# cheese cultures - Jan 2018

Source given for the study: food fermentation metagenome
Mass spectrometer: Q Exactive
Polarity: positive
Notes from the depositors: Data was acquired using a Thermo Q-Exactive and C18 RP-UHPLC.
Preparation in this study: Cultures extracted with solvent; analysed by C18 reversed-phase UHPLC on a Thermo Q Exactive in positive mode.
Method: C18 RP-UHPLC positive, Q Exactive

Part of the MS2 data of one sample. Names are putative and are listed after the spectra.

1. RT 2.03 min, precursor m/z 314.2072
70.0654 92 C4H8N+
72.0810 25 C4H10N+
84.0808 6 C5H10N+
86.0965 8 C5H12N+
110.0713 5 C5H8N3+
129.1019 3
156.0769 3
169.1335 25 C9H17N2O+ loss of C6H11NO3
197.1285 21 C10H17N2O2+ loss of C5H11NO2
215.1391 100 C10H19N2O3+ loss of C5H9NO
216.1419 3
314.2072 12 C15H28N3O4+ (precursor)
2. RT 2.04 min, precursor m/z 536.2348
70.0654 9 C4H8N+
84.0446 4
84.0809 4
102.0548 2
116.0706 17 C5H10NO2+
136.0757 100 C8H10NO+
147.0437 2
181.0972 32 C9H13N2O2+
227.1026 36 C10H15N2O4+
240.0977 3
241.0812 2
245.1132 3
258.0759 3
258.1078 3
275.1018 10 C14H15N2O4+
292.1287 31 C14H18N3O4+
421.1722 13 C19H25N4O7+ loss of C5H9NO2
3. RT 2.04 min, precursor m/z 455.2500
70.0654 100 C4H8N+
84.0443 3
84.0809 4 C5H10N+
86.0965 28 C5H12N+
98.0601 9 C5H8NO+
110.0713 19 C5H8N3+
116.0705 3
126.0548 7 C6H8NO2+
130.0496 2
140.0680 2
156.0773 18 C6H10N3O2+
157.0797 2
183.1489 33 C10H19N2O+
211.1439 27 C11H19N2O2+
245.1129 36 C10H17N2O5+
276.0034 2
342.1659 27 C15H24N3O6+ loss of C6H11NO
455.2515 9 C21H35N4O7+ (precursor)
4. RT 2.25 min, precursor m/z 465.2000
70.0654 17 C4H8N+
84.0445 6 C4H6NO+
84.0808 3
86.0963 17 C5H12N+
110.0714 4 C5H8N3+
116.0706 28 C5H10NO2+
129.1024 3
136.0756 100 C8H10NO+
137.0792 4
140.0681 18
159.0764 9 C6H11N2O3+
187.0714 4
213.1232 8 C10H17N2O3+
235.1209 2
279.1342 2
331.1944 2
438.6773 2
5. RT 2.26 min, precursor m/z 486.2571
70.0654 81 C4H8N+
72.0809 3
84.0447 19 C4H6NO+
84.0808 6 C5H10N+
86.0966 13 C5H12N+
102.0549 14 C4H8NO2+
129.0657 32 C5H9N2O2+
129.1020 6 C6H13N2O+
147.0770 11 C5H11N2O3+
178.1802 3
183.1491 5 C10H19N2O+
212.1036 5 C9H14N3O3+
229.1545 100 C11H21N2O3+
240.0975 5 C10H14N3O4+
258.1084 4
6. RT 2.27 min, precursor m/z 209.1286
70.0654 100 C4H8N+ loss of C7H9NO2
86.0965 47 C5H12N+ loss of C6H5NO2
98.0600 18 C5H8NO+ loss of C6H9NO
114.0911 2
126.0547 3
183.1489 8
189.0438 2
7. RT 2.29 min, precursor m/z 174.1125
57.0703 35 C4H9+ loss of C4H7NO3
70.0654 11 C4H8N+ loss of C4H8O3
72.0446 13 C3H6NO+ loss of C5H10O2
84.0809 3
85.0649 40 C5H9O+ loss of C3H7NO2
86.0602 9 C4H8NO+ loss of C4H8O2
88.0217 8
90.0549 100 C3H8NO2+ loss of C5H8O
90.9035 3
92.9002 14
113.9641 3
114.0916 9 C6H12NO+ loss of C2H4O2
116.0709 3
118.0653 3
122.0193 4
129.1021 3
130.0322 8
132.0810 7
132.9587 3
133.9266 13
146.0601 21
149.9407 3
150.0138 11
150.9420 6
151.9373 45
156.1021 21 C8H14NO2+ loss of H2O
169.9484 3
174.1126 8 C8H16NO3+ (precursor)
8. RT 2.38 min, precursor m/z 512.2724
70.0654 100 C4H8N+
72.0810 37 C4H10N+
74.9659 4
84.0446 5 C4H6NO+
84.0812 5 C5H10N+
86.0964 15 C5H12N+
101.8702 4
110.0713 25 C5H8N3+
129.1024 7 C6H13N2O+
141.1021 41 C7H13N2O+
156.0768 41 C6H10N3O2+
169.0974 49 C8H13N2O2+
170.0137 4
233.0953 4 C17H13O+
244.0953 5
245.1129 97 C10H17N2O5+
284.7546 5
337.8716 4
358.8307 5
372.1186 4
389.6562 4
396.2590 5
403.4817 4
439.0235 5
9. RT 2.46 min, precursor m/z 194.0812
58.0655 7 C3H8N+ loss of C7H4O3
74.0603 5 C3H8NO+ loss of C7H4O2
107.0489 1 C7H7O+ loss of C3H5NO2
111.9683 2
120.0443 17 C7H6NO+ loss of C3H6O2
121.0283 12 C7H5O2+ loss of C3H7NO
129.9791 1
135.0439 22 C8H7O2+ loss of C2H5NO
194.0811 100 C10H12NO3+ (precursor)
10. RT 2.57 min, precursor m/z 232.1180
56.0500 2
67.0545 9 C5H7+ loss of C5H11NO5
70.0655 11 C4H8N+ loss of C6H10O5
71.0495 5 C4H7O+ loss of C6H11NO4
72.0810 22 C4H10N+ loss of C6H8O5
84.0446 5 C4H6NO+ loss of C6H12O4
84.0808 9 C5H10N+ loss of C5H8O5
84.9598 7
85.0647 6 C5H9O+ loss of C5H9NO4
86.0964 14 C5H12N+ loss of C5H6O5
87.0440 11 C4H7O2+ loss of C6H11NO3
95.0492 18 C6H7O+ loss of C4H11NO4
102.0549 84 C4H8NO2+ loss of C6H10O3
113.0596 100 C6H9O2+ loss of C4H9NO3
114.0630 2
116.0706 3
120.0655 72 C4H10NO3+ loss of C6H8O2
158.9281 3
176.9383 6
204.9333 5
208.9550 5
232.1181 3 C10H18NO5+ (precursor)
11. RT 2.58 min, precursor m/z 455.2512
70.0654 100 C4H8N+
72.0808 4
83.0085 3
84.0808 8 C5H10N+
86.0965 28 C5H12N+
98.0601 6 C5H8NO+
99.8981 3
110.0711 7 C5H8N3+
116.0710 6 C5H10NO2+
126.0547 6 C6H8NO2+
129.1023 6 C6H13N2O+
140.0682 6
183.1491 33 C10H19N2O+
211.1443 30 C11H19N2O2+
212.1519 4
245.1132 35 C10H17N2O5+
342.1666 36 C15H24N3O6+ loss of C6H11NO
397.1375 4
451.3454 4
451.9935 4
455.2501 7 C21H35N4O7+ (precursor)
12. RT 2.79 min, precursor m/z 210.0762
70.0654 12 C4H8N+ loss of C6H4O4
86.0965 6
98.0602 4
107.0491 3
120.0441 3
121.0283 17 C7H5O2+ loss of C3H7NO2
162.0550 34 C9H8NO2+ loss of CH4O2
181.0969 3
186.9651 3
192.0654 100 C10H10NO3+ loss of H2O
193.0691 5
210.0761 51 C10H12NO4+ (precursor)
13. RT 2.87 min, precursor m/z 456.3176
70.0654 88 C4H8N+
72.0812 12 C4H10N+
84.0809 83 C5H10N+
86.0966 42 C5H12N+
87.0555 3
101.1073 12 C5H13N2+
102.0549 6 C4H8NO2+
110.0714 6 C5H8N3+
116.0705 36 C5H10NO2+
129.1022 42 C6H13N2O+
143.0819 10 C6H11N2O2+
147.0763 52 C5H11N2O3+
167.0815 4 C8H11N2O2+
183.1131 3
183.1491 21 C10H19N2O+
185.1647 6 C10H21N2O+
197.1649 23 C11H21N2O+
199.1075 4
201.1235 5 C9H17N2O3+
210.1600 5 C11H20N3O+
227.1036 15 C10H15N2O4+
229.1542 24 C11H21N2O3+
244.1289 100 C10H18N3O4+
245.1341 3
323.2435 13 C17H31N4O2+ loss of C5H11NO3
324.2266 3
341.2559 20
456.3181 15 C22H42N5O5+ (precursor)
14. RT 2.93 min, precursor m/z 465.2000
70.0653 13 C4H8N+
84.0808 3
86.0964 8 C5H12N+
110.0714 7 C5H8N3+
116.0706 26 C5H10NO2+
136.0757 100 C8H10NO+
137.0790 3
140.0682 3
159.0767 8 C6H11N2O3+
187.0717 6 C7H11N2O4+
213.1232 5 C10H17N2O3+
279.1337 7 C14H19N2O4+ loss of C7H10N2O4
305.1128 7 C15H17N2O5+ loss of C6H12N2O3
15. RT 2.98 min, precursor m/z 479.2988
70.0654 60 C4H8N+
71.0688 2
84.0808 4
86.0965 25 C5H12N+
110.0713 42 C5H8N3+
111.0747 2
129.1023 4
155.0926 2
156.0769 100 C6H10N3O2+
183.1490 23 C10H19N2O+
211.1439 17 C11H19N2O2+
227.1023 2
229.1553 10 C11H21N2O3+
230.1592 2
235.1198 12 C11H15N4O2+
236.1234 3
251.1511 4
266.1168 2
269.1608 8 C12H21N4O3+
366.2140 11 C17H28N5O4+ loss of C6H11NO
16. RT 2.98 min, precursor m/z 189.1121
55.0547 13 C4H7+ loss of C5H10O4
57.0340 90 C3H5O+ loss of C6H12O3
61.0288 20 C2H5O2+ loss of C7H12O2
69.0338 3
69.0702 12 C5H9+ loss of C4H8O4
73.0650 5 C4H9O+ loss of C5H8O3
75.0443 3
117.0546 100 C5H9O3+ loss of C4H8O
118.0579 3
189.1122 6 C9H17O4+ (precursor)
17. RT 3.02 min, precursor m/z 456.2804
70.0654 66 C4H8N+
71.0687 2
72.0811 6 C4H10N+
84.0809 5 C5H10N+
86.0965 24 C5H12N+
87.0554 3
102.0550 5 C4H8NO2+
110.0715 6 C5H8N3+
116.0705 3
129.1021 4
147.0764 48 C5H11N2O3+
167.0815 4
183.1124 3
185.1649 9 C10H21N2O+
199.1077 5 C9H15N2O3+
201.1233 5 C9H17N2O3+
213.1597 2
227.1025 12 C10H15N2O4+
229.1182 2
244.1291 100 C10H18N3O4+
245.1319 4
18. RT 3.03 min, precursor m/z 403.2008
70.0654 55 C4H8N+
71.0688 2
72.0810 42 C4H10N+
84.0446 12 C4H6NO+
84.0808 19 C5H10N+
86.0964 8 C5H12N+
102.0550 5 C4H8NO2+
104.0528 4 C4H10NS+
110.0712 7 C5H8N3+
116.0707 9 C5H10NO2+
127.0866 83 C6H11N2O+
128.0900 4
129.1022 18 C6H13N2O+
132.0807 2
150.0586 5 C5H12NO2S+
155.0815 100 C7H11N2O2+
156.0852 5
159.0916 8 C10H11N2+
169.1334 7 C9H17N2O+
170.0598 7
188.0706 8 C11H10NO2+
201.1235 5 C9H17N2O3+
202.1260 2
205.0974 2
222.1242 5 C11H16N3O2+ loss of C6H15NO3S
226.1546 15 C11H20N3O2+ loss of C6H11NO3S
239.1503 4
254.1495 19 C12H20N3O3+ loss of C5H11NO2S
19. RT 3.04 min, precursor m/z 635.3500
53.0388 3
60.0448 5 C2H6NO+
70.0654 76 C4H8N+
84.0445 15 C4H6NO+
84.0808 4
86.0965 100 C5H12N+
101.0709 14 C4H9N2O+
112.0868 35 C5H10N3+
113.0715 3
115.0864 28 C5H11N2O+
116.0707 41 C5H10NO2+
118.0865 6 C5H12NO2+
120.0279 3
129.1016 7 C6H13N2O+
136.0755 26 C8H10NO+
157.1091 5 C6H13N4O+
173.1283 20 C8H17N2O2+
201.1244 7
227.1141 26 C9H15N4O3+
275.1508 6 C14H19N4O2+
279.1339 7 C14H19N2O4+
329.2281 4
340.1987 8 C15H26N5O4+
357.2238 21
615.8439 4
635.3494 37 C29H47N8O8+ (precursor)
20. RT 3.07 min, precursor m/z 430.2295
60.0448 2
70.0654 14 C4H8N+
72.0810 3
84.0446 2
86.0965 100 C5H12N+
87.0553 4 C3H7N2O+
115.0501 2
116.0706 27 C5H10NO2+
129.0658 3
129.1020 2
157.0607 6 C6H9N2O3+
174.0874 12 C6H12N3O3+
180.1132 5 C9H14N3O+
183.1491 3
184.0716 10 C7H10N3O3+
185.0558 2
192.1130 2
202.0822 20 C7H12N3O4+
226.1187 8 C10H16N3O3+
229.1545 9 C11H21N2O3+
238.1184 10 C11H16N3O3+ loss of C7H16N2O4
267.1447 3
269.1606 4
279.1449 6
280.1281 5 C13H18N3O4+ loss of C5H14N2O3
297.1553 14 C13H21N4O4+ loss of C5H11NO3
298.1376 7
315.1658 26 C13H23N4O5+ loss of C5H9NO2
21. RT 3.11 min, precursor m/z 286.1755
70.0654 28 C4H8N+
72.0811 2 C4H10N+
84.0444 4 C4H6NO+
86.0965 28 C5H12N+
110.0713 4
116.0705 100 C5H10NO2+ loss of C8H14N2O2
117.0741 3
143.1178 40 C7H15N2O+ loss of C6H9NO3
171.1128 6
188.0681 13
262.1128 2
22. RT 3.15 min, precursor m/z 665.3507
84.0808 32 C5H10N+
86.0965 23 C5H12N+
101.1073 2
102.0549 2
120.0807 8 C8H10N+
129.1021 100 C6H13N2O+
130.1058 3
215.1390 7 C10H19N2O3+
222.1235 2
231.1491 2
240.1341 12 C11H18N3O3+
243.1337 4
295.1283 2
371.2289 2
423.2235 5
518.2969 2

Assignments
1 (314.2072): C15H28N3O4+; most likely C15H27N3O4 as [M+H]+. No structure assigned. Likely class: Carboxylic acids and derivatives. (p = 0.99).
Ranked candidates for C15H27N3O4 [M+H]+: Val-Pro-Val, CC(C)C(N)C(=O)N1CCCC1C(=O)NC(C(=O)O)C(C)C: 22%; Pro-Val-Val, CC(C)C(NC(=O)C(NC(=O)C1CCCN1)C(C)C)C(=O)O: 8%; Val-Val-Pro, CC(C)C(N)C(=O)NC(C(=O)N1CCCC1C(=O)O)C(C)C: 6%; other: 64%
2 (536.2348): C24H34N5O9+; most likely C24H33N5O9 as [M+H]+. No structure assigned.
Ranked candidates for C24H33N5O9 [M+H]+: NC(=O)CCC(NC(=O)C(N)Cc1ccc(O)cc1)C(=O)NC(CCC(=O)O)C(=O)N1CCCC1C(=O)O (in silico): 23%; other: 77%
3 (455.2500): C21H35N4O7+; most likely C21H34N4O7 as [M+H]+. No structure assigned. Likely class: Polypeptides. (p = 0.99).
Ranked candidates for C21H34N4O7 [M+H]+: CC(C)CC(N)C(=O)N1CCCC1C(=O)N1CCCC1C(=O)NC(CCC(=O)O)C(=O)O (in silico): 9%; CCC(C)C(N)C(=O)N1CCCC1C(=O)N1CCCC1C(=O)NC(CCC(=O)O)C(=O)O (in silico): 9%; other: 82%
4 (465.2000): The ion is C21H29N4O8+. (p = 1.00)
5 (486.2571): The ion is C21H36N5O8+.
6 (209.1286): The ion is C11H17N2O2+. Likely class: Carboxylic acids and derivatives.
7 (174.1125): C8H16NO3+; most likely C8H15NO3 as [M+H]+. No structure assigned. (p = 0.96)
8 (512.2724): C23H38N5O8+; most likely C23H37N5O8 as [M+H]+. No structure assigned. Likely class: Polypeptides. (p = 0.96).
Ranked candidates for C23H37N5O8 [M+H]+: CC(N)C(=O)N1CCCC1C(=O)NC(C(=O)N1CCCC1C(=O)NC(CCC(=O)O)C(=O)O)C(C)C (in silico): 15%; other: 85%
9 (194.0812): The ion is C10H12NO3+. (p = 0.99).
Ranked candidates for C10H11NO3 [M+H]+: Nocazoline A, OCC1COC(c2ccccc2O)=N1: 17%; 2-hydroxy-N-(oxetan-3-yl)benzamide, O=C(NC1COC1)c1ccccc1O: 6%; other: 77%
10 (232.1180): C10H18NO5+; most likely C10H17NO5 as [M+H]+. No structure assigned. (p = 0.85).
Ranked candidates for C10H17NO5 [M+H]+: CC(=CC(=O)N(O)CCCC(=O)O)CCO (in silico): 18%; other: 82%
11 (455.2512): C21H35N4O7+; most likely C21H34N4O7 as [M+H]+. No structure assigned. Likely class: Polypeptides. (p = 0.99).
Ranked candidates for C21H34N4O7 [M+H]+: CC(C)CC(N)C(=O)N1CCCC1C(=O)N1CCCC1C(=O)NC(CCC(=O)O)C(=O)O (in silico): 9%; CCC(C)C(N)C(=O)N1CCCC1C(=O)N1CCCC1C(=O)NC(CCC(=O)O)C(=O)O (in silico): 9%; other: 82%
12 (210.0762): The ion is C10H12NO4+.
13 (456.3176): C22H42N5O5+; most likely C22H41N5O5 as [M+H]+. No structure assigned. (p = 0.94).
Ranked candidates for C22H41N5O5 [M+H]+: CC(C)CC(NC(=O)C(NC(=O)C(N)CCCCN)C(C)C)C(=O)N1CCCC1C(=O)O (in silico): 7%; CCC(C)C(NC(=O)C(NC(=O)C(N)CCCCN)C(C)C)C(=O)N1CCCC1C(=O)O (in silico): 6%; other: 87%
14 (465.2000): C21H29N4O8+; most likely C21H28N4O8 as [M+H]+. No structure assigned. (p = 0.98)
15 (479.2988): C23H39N6O5+; most likely C23H38N6O5 as [M+H]+. No structure assigned. Likely class: Polypeptides. (p = 1.00)
16 (189.1121): C9H17O4+; most likely C9H16O4 as [M+H]+. No structure assigned.
Ranked candidates for C9H16O4 [M+H]+: (2-ethyl-2-methyl-1,3-dioxolan-4-yl)methyl acetate, CCC1(C)OCC(COC(C)=O)O1: 15%; (5,6-dimethyl-1,4-dioxan-2-yl)methyl acetate, CC(=O)OCC1COC(C)C(C)O1: 3%; other: 82%
17 (456.2804): The ion is C21H38N5O6+.
18 (403.2008): C17H31N4O5S+; most likely C17H30N4O5S as [M+H]+. No structure assigned. Likely class: Polypeptides.
Ranked candidates for C17H30N4O5S [M+H]+: CSCCC(NC(=O)C(NC(=O)C1CCCN1C(=O)CN)C(C)C)C(=O)O (in silico): 12%; CSCCC(NC(=O)C(NC(=O)CNC(=O)C1CCCN1)C(C)C)C(=O)O (in silico): 6%; other: 82%
19 (635.3500): C29H47N8O8+; most likely C29H46N8O8 as [M+H]+. No structure assigned. Likely class: Polypeptides. (p = 1.00)
20 (430.2295): C18H32N5O7+; most likely C18H31N5O7 as [M+H]+. No structure assigned. (p = 0.99)
21 (286.1755): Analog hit: Valylproline | CC(C)C(N)C(=O)N1CCCC1C(=O)O | [M+H]+ | delta +71.0371 | +C3H5NO. Formula C13H23N3O4, [M+H]+. The formula is firmer than the structure.
22 (665.3507): C31H49N6O10+; most likely C31H48N6O10 as [M+H]+. No structure assigned. Likely class: Carboxylic acids and derivatives.
Ranked candidates for C31H48N6O10 [M+H]+: CCC(C)C(NC(=O)C(N)CCC(=O)O)C(=O)NC(CCC(=O)O)C(=O)NC(CCCCN)C(=O)NC(Cc1ccccc1)C(=O)O (in silico): 21%; other: 79%
